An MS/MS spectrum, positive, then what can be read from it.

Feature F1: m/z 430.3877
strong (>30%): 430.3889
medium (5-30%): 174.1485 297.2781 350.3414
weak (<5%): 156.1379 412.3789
Ion formula probably C25H52NO4+. (p = 0.60). RT = 4.4 min.
Peak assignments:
- 156.1379 C9H18NO+
- 174.1485 C9H20NO2+
- 297.2781 C19H37O2+ loss of C6H15NO2
- 350.3414 C23H44NO+ loss of C2H8O3
- 412.3789 C25H50NO3+ loss of H2O
- 430.3889 precursor

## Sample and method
Run type: pooled QC
Data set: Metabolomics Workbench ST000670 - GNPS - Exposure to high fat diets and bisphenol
